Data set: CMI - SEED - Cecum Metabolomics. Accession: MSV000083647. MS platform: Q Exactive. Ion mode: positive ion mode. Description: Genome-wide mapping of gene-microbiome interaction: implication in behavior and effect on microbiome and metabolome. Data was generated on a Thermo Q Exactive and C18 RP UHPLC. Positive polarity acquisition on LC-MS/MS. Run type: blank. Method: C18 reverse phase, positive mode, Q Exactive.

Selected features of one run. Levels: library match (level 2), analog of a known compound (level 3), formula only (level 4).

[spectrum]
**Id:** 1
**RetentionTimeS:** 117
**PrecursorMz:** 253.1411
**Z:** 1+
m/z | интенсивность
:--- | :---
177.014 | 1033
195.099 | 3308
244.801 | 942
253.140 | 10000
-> Ion formula C12H22NaO4+; adduct and structure open.
Peak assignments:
  195.099 C9H16NaO3+ loss of C3H6O
  253.140 precursor

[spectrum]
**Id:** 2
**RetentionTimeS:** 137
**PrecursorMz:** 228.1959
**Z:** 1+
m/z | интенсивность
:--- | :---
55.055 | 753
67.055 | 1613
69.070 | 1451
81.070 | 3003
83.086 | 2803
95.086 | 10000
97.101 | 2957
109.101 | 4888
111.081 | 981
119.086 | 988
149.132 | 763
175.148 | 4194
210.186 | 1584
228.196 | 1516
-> Ion formula C13H26NO2+; adduct and structure open.
Peak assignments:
  55.055 C4H7+
  67.055 C5H7+
  69.070 C5H9+
  81.070 C6H9+
  83.086 C6H11+
  95.086 C7H11+
  97.101 C7H13+
  109.101 C8H13+
  111.081 C7H11O+
  119.086 C9H11+
  149.132 C11H17+ loss of C2H9NO2
  175.148 C13H19+ loss of 2 H2O + NH3
  210.186 C13H24NO+ loss of H2O
  228.196 precursor

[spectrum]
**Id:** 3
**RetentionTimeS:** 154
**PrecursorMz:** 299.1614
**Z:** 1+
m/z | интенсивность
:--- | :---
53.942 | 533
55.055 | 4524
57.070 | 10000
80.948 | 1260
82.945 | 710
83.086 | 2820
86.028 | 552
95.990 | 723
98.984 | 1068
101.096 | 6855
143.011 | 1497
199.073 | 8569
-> C12H27O6P, seen as [M+H]+. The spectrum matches Bis(2-butoxyethyl) hydrogen phosphate, CCCCOCCOP(=O)(O)OCCOCCCC (MSI level 2).
Peak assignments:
  55.055 C4H7+
  57.070 C4H9+ (*CCCC)
  83.086 C6H11+
  98.984 H4O4P+
  101.096 C6H13O+ (*CCOCCCC)
  143.011 C2H8O5P+
  199.073 C6H16O5P+ (*OP(=O)(O)OCCOCCCC)

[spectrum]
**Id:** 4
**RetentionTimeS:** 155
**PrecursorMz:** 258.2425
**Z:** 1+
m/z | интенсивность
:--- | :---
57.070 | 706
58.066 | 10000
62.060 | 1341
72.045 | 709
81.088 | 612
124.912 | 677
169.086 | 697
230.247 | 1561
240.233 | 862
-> Best ion formula, uncertain: C15H32NO2+. Another ion of the same compound would help confirm this.
Peak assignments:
  57.070 C4H9+
  230.247 C14H32NO+ loss of CO
  240.233 C15H30NO+ loss of H2O

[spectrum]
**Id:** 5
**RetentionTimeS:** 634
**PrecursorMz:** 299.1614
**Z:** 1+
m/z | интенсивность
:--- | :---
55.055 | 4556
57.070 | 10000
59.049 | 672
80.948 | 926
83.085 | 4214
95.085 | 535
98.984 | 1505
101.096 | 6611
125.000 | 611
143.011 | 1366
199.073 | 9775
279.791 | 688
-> Bis(2-butoxyethyl) hydrogen phosphate, C12H27O6P, [M+H]+, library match (level 2). SMILES CCCCOCCOP(=O)(O)OCCOCCCC.
Peak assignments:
  55.055 C4H7+
  57.070 C4H9+ (*CCCC)
  59.049 C3H7O+
  83.085 C6H11+
  98.984 H4O4P+
  101.096 C6H13O+ (*CCOCCCC)
  143.011 C2H8O5P+
  199.073 C6H16O5P+ (*OP(=O)(O)OCCOCCCC)
